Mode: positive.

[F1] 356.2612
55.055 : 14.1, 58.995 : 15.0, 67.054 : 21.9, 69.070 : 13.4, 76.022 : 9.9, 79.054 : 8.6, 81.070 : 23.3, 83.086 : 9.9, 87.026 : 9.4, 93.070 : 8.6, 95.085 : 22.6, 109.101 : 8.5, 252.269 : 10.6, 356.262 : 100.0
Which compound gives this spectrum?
Ion formula probably C20H38NO2S+. (p = 0.67). Retention 3.1 min.
Possible structures for C20H37NO2S [M+H]+ (probability): 0.20 CCCCCCCCC=CCCCCCCC1NC(C(=O)O)CS1 (in silico) | 0.80 something else
Assigned peaks: 55.055 C4H7+ | 58.995 C2H3S+ | 67.054 C5H7+ | 69.070 C5H9+ | 76.022 C2H6NS+ | 79.054 C6H7+ | 81.070 C6H9+ | 83.086 C6H11+ | 87.026 C4H7S+ | 93.070 C7H9+ | 95.085 C7H11+ | 109.101 C8H13+ | 252.269 C17H34N+ | 356.262 C20H38NO2S+ precursor

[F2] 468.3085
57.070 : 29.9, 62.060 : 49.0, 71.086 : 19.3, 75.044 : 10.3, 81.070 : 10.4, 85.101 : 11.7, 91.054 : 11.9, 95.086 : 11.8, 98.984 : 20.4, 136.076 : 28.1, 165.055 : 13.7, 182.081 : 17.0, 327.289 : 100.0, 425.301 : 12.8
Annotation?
Lipid: LPE 17:0 (C22H46NO7P, [M+H]+). Retention 3.2 min.
Assigned peaks: 57.070 C4H9+ | 62.060 C2H8NO+ | 71.086 C5H11+ | 75.044 C3H7O2+ | 81.070 C6H9+ | 85.101 C6H13+ | 91.054 C7H7+ | 95.086 C7H11+ | 98.984 H4O4P+ | 136.076 C8H10NO+ | 165.055 C9H9O3+ | 182.081 C9H12NO3+ | 327.289 C20H39O3+ | 425.301 C21H46O6P+

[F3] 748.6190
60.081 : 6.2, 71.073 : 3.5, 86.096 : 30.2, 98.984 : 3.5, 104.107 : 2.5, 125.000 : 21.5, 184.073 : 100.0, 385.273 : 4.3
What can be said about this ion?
Level 3: PC O-34:0 | C42H86NO7P | [M+H]+. Retention 3.7 min.
Assigned peaks: 60.081 C3H10N+ | 86.096 C5H12N+ | 125.000 C2H6O4P+ | 184.073 C5H15NO4P+ | 385.273 C25H37O3+

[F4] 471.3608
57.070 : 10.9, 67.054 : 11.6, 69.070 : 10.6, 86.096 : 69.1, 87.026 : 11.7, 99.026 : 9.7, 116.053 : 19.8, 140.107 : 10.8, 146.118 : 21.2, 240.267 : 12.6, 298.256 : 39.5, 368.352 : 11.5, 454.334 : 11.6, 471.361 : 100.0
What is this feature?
Ion formula probably C26H51N2O3S+. (p = 0.66). Retention 3.7 min.
Assigned peaks: 57.070 C4H9+ | 67.054 C5H7+ | 69.070 C5H9+ | 86.096 C5H12N+ | 87.026 C4H7S+ | 99.026 C5H7S+ | 116.053 C5H10NS+ | 140.107 C8H14NO+ | 146.118 C7H16NO2+ | 298.256 C18H36NS+ | 368.352 C23H46NO2+ | 454.334 C26H48NO3S+ | 471.361 C26H51N2O3S+ precursor

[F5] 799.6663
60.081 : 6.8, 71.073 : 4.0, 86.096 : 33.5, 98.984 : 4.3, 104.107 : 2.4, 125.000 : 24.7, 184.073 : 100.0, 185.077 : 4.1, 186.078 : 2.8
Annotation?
[M+H]+ of SM 41:2;O2, C46H91N2O6P (rule-based lipid annotation). Retention 3.8 min.
Assigned peaks: 60.081 C3H10N+ | 86.096 C5H12N+ | 98.984 H4O4P+ | 125.000 C2H6O4P+ | 184.073 C5H15NO4P+

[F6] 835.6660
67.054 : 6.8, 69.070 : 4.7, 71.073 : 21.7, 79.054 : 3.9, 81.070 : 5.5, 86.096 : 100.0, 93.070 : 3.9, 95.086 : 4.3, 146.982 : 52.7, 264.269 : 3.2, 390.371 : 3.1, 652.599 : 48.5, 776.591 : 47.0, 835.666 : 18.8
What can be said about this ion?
Lipid SM 42:2;O2 (C47H93N2O6P, [M+Na]+); chains and positions are not fixed. (p = 0.92). Retention 5.6 min.
Assigned peaks: 67.054 C5H7+ | 69.070 C5H9+ | 81.070 C6H9+ | 86.096 C5H12N+ | 95.086 C7H11+ | 146.982 C2H5NaO4P+ | 652.599 C42H79NNaO2+ | 776.591 C44H84NNaO6P+ | 835.666 C47H93N2NaO6P+ precursor

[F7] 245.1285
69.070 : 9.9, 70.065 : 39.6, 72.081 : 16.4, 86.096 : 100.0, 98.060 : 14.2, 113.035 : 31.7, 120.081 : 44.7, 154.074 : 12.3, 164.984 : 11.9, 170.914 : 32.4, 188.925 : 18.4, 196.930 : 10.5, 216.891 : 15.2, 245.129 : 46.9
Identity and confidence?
Ion formula C14H17N2O2+; adduct and structure open. Class: Carboxylic acids and derivatives. (p = 0.97). Retention 6.8 min.
Possible structures for C14H16N2O2 [M+H]+ (probability): 0.22 cyclo(L-Phe-D-Pro), O=C1NC(Cc2ccccc2)C(=O)N2CCCC12 | 0.78 something else
Assigned peaks: 69.070 C5H9+ | 70.065 C4H8N+ | 72.081 C4H10N+ | 86.096 C5H12N+ | 98.060 C5H8NO+ | 113.035 C4H5N2O2+ | 120.081 C8H10N+ | 154.074 C7H10N2O2+• | 245.129 C14H17N2O2+ precursor

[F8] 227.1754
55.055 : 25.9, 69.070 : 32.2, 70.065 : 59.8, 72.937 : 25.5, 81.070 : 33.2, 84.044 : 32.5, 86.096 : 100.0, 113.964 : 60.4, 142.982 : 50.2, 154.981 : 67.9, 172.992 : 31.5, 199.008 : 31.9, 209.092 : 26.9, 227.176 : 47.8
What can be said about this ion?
Ion formula C12H23N2O2+; adduct and structure open. This ion alone may not settle the call. (p = 0.96). Retention 7.2 min.
Assigned peaks: 55.055 C4H7+ | 69.070 C5H9+ | 70.065 C4H8N+ | 81.070 C6H9+ | 84.044 C4H6NO+ | 86.096 C5H12N+ | 227.176 C12H23N2O2+ precursor

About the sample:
Sample origin: Mus musculus
Instrument: Q Exactive
Preparation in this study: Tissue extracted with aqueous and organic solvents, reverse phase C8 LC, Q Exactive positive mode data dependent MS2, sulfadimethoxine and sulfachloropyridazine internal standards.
Sample metadata: distance from anus: 50 cm; material: small intestine tissue; time: 12 days post infection; method: C8 reverse phase, positive mode, Q Exactive ddMS2; health: healthy; setting: duodenum; treatment: uninfected control
Title: Mice GIMap Small-Intestine Positive
